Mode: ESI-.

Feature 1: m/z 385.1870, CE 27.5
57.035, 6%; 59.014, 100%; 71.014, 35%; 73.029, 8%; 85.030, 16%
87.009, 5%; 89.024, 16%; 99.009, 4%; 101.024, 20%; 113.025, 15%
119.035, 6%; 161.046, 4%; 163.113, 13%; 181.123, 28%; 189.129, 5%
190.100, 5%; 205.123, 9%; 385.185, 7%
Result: C19H29O8-; most likely C19H30O8 as [M-H]-. No structure assigned.
Assigned peaks: m/z 57.035 C3H5O-; m/z 59.014 C2H3O2-; m/z 71.014 C3H3O2-; m/z 73.029 C3H5O2-; m/z 85.030 C4H5O2-; m/z 87.009 C3H3O3-; m/z 89.024 C3H5O3-; m/z 99.009 C4H3O3-; m/z 101.024 C4H5O3-; m/z 113.025 C5H5O3-; m/z 119.035 C4H7O4-; m/z 161.046 C6H9O5-; m/z 163.113 C11H15O-; m/z 181.123 C11H17O2-; m/z 189.129 C13H17O- loss of C6H12O7; m/z 205.123 C13H17O2- loss of C6H12O6; m/z 385.185 precursor

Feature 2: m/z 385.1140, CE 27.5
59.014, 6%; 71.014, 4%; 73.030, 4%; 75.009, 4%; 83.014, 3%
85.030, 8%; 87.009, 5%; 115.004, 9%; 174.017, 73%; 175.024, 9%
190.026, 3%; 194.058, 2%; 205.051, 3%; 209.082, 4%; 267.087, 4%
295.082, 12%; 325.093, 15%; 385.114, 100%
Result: Composition C17H21O10-; not identified further.
Assigned peaks: m/z 59.014 C2H3O2-; m/z 71.014 C3H3O2-; m/z 73.030 C3H5O2-; m/z 75.009 C2H3O3-; m/z 83.014 C4H3O2-; m/z 85.030 C4H5O2-; m/z 87.009 C3H3O3-; m/z 115.004 C4H3O4-; m/z 174.017 C6H6O6-•; m/z 205.051 C11H9O4- loss of C6H12O6; m/z 209.082 C11H13O4- loss of C6H8O6; m/z 295.082 C14H15O7- loss of C3H6O3; m/z 325.093 C15H17O8- loss of C2H4O2; m/z 385.114 precursor

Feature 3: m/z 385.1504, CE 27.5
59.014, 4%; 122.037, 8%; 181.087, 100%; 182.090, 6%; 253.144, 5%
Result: C18H25O9-; most likely C18H26O9 as [M-H]-. No structure assigned.
Assigned peaks: m/z 59.014 C2H3O2-; m/z 181.087 C10H13O3-; m/z 253.144 C14H21O4- loss of C4H4O5

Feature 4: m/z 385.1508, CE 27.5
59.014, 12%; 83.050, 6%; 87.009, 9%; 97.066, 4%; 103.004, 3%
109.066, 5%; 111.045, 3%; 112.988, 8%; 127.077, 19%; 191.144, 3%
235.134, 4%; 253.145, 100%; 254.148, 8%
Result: Best ion formula, uncertain: C18H25O9-.
Assigned peaks: m/z 59.014 C2H3O2-; m/z 83.050 C5H7O-; m/z 87.009 C3H3O3-; m/z 109.066 C7H9O-; m/z 112.988 C4HO4-; m/z 127.077 C7H11O2-; m/z 253.145 C14H21O4- loss of C4H4O5

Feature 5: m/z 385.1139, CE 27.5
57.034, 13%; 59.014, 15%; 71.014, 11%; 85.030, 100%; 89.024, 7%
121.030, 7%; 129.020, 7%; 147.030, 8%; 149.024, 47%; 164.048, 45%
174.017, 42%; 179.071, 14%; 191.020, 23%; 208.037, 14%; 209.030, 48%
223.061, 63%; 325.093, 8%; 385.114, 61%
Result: C17H21O10-; most likely C17H22O10 as [M-H]-. No structure assigned.
Assigned peaks: m/z 57.034 C3H5O-; m/z 59.014 C2H3O2-; m/z 71.014 C3H3O2-; m/z 85.030 C4H5O2-; m/z 89.024 C3H5O3-; m/z 121.030 C7H5O2-; m/z 129.020 C5H5O4-; m/z 147.030 C5H7O5-; m/z 149.024 C8H5O3-; m/z 164.048 C9H8O3-•; m/z 174.017 C6H6O6-•; m/z 179.071 C10H11O3-; m/z 191.020 C6H7O7- loss of C11H14O3; m/z 208.037 C10H8O5-•; m/z 209.030 C6H9O8- loss of C11H12O2; m/z 223.061 C11H11O5- loss of C6H10O5; m/z 325.093 C15H17O8- loss of C2H4O2; m/z 385.114 precursor

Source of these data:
Study organism: Tamarindus indica
Mass spectrometer: Q Exactive
Dataset: Reference metabolome of Tamarindus indica, several tissues, redundant spectra removed
